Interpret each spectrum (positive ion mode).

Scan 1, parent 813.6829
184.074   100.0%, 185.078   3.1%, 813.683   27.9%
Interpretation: Level 3: SM 42:2;O2 | C47H93N2O6P | [M+H]+. Eluted at 12.0 min.

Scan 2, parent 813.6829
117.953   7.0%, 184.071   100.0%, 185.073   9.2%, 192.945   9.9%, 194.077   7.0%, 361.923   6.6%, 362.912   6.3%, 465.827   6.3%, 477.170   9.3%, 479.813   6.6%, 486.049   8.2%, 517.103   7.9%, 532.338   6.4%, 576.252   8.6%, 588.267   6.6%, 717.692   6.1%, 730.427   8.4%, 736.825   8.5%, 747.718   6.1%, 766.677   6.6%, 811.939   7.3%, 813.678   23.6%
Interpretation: [M+H]+ of SM 42:2;O2, C47H93N2O6P (rule-based lipid annotation). Eluted at 10.9 min.
Peak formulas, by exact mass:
813.678 = C47H94N2O6P+ precursor
184.071 = C5H15NO4P+

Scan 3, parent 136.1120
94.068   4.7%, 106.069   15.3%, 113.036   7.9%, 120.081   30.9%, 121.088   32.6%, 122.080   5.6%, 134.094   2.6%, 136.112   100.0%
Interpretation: The ion is C9H14N+. (p = 0.92). Eluted at 11.6 min.
Peak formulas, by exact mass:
136.112 = C9H14N+ precursor
120.081 = C8H10N+

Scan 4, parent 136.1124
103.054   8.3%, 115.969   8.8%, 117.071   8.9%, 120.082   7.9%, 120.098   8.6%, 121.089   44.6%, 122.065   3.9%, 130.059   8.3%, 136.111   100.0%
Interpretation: The ion is C9H14N+. (p = 1.00). Eluted at 11.1 min.
Peak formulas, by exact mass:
136.111 = C9H14N+ precursor
120.082 = C8H10N+

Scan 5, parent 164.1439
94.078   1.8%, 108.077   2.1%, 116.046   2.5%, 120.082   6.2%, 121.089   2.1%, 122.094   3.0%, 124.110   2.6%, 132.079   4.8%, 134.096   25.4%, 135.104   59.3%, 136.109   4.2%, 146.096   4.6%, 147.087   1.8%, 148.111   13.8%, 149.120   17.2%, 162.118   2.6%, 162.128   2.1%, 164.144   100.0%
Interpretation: Likely formula C11H17N ([M+H]+, ion C11H18N+). (p = 0.98). Eluted at 14.0 min.
Peak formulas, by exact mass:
164.144 = C11H18N+ precursor
148.111 = C10H14N+
134.096 = C9H12N+
120.082 = C8H10N+

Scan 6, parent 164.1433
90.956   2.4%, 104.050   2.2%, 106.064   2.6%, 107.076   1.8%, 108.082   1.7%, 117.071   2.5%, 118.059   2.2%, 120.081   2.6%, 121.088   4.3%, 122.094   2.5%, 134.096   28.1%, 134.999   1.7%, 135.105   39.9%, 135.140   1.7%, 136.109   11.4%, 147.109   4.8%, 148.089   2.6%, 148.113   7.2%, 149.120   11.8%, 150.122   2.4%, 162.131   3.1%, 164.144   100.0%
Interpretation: Likely formula C11H17N ([M+H]+, ion C11H18N+). Likely class: Pyridines and derivatives. (p = 0.98). Eluted at 13.5 min.
Peak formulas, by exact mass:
164.144 = C11H18N+ precursor
148.113 = C10H14N+
134.096 = C9H12N+
120.081 = C8H10N+
108.082 = C7H10N+
106.064 = C7H8N+

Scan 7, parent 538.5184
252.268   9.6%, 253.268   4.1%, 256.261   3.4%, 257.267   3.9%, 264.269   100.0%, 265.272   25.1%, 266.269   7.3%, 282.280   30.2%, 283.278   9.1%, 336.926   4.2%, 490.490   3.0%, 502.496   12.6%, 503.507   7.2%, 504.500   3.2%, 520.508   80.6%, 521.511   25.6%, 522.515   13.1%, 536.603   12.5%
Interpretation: ceramide; Cer 18:1;O2/16:0; C34H67NO3; [M+H]+. Double-bond positions are not determined. Eluted at 13.7 min.
Peak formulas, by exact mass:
520.508 = C34H66NO2+
502.496 = C34H64NO+
282.280 = C18H36NO+
264.269 = C18H34N+
252.268 = C17H34N+

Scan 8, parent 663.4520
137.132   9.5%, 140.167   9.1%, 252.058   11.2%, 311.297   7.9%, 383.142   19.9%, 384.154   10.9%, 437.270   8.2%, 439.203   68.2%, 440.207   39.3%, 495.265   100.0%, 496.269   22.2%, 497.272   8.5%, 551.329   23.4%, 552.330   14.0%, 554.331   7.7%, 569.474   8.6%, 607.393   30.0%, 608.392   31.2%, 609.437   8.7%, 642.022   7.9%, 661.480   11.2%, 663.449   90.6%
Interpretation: Likely formula C42H63O4P ([M+H]+, ion C42H64O4P+). (p = 0.79). Eluted at 13.2 min.
Chance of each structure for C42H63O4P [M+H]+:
0.22 Tris(2,4-di-tert-butylphenyl)phosphate, CC(C)(C)c1ccc(OP(=O)(Oc2ccc(C(C)(C)C)cc2C(C)(C)C)Oc2ccc(C(C)(C)C)cc2C(C)(C)C)c(C(C)(C)C)c1
0.78 something else
Peak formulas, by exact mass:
663.449 = C42H64O4P+ precursor
609.437 = C39H62O3P+
607.393 = C38H56O4P+
569.474 = C41H61O+
551.329 = C34H48O4P+
495.265 = C30H40O4P+
439.203 = C26H32O4P+
383.142 = C22H24O4P+
137.132 = C10H17+

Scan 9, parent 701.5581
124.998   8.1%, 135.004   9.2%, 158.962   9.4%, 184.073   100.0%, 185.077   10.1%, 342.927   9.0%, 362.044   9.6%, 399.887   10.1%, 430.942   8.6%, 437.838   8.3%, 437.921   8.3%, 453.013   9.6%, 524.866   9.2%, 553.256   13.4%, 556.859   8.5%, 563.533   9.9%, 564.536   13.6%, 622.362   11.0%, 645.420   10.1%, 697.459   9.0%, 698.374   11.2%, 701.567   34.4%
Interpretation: [M+H]+ of SM 34:2;O2, C39H77N2O6P (rule-based lipid annotation). Sum composition; the individual chains are not resolved. Eluted at 12.1 min.
Peak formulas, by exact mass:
564.536 = C36H70NO3+

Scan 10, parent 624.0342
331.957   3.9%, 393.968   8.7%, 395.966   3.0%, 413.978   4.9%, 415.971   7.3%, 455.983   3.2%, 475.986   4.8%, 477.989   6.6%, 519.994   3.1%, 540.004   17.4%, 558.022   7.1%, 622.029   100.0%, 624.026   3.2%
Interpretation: Unassigned. Eluted at 12.9 min.

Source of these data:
Source: Actinomyces sp. XH001
Acquired on: maXis
Sample metadata: material: biofilm extract
Study: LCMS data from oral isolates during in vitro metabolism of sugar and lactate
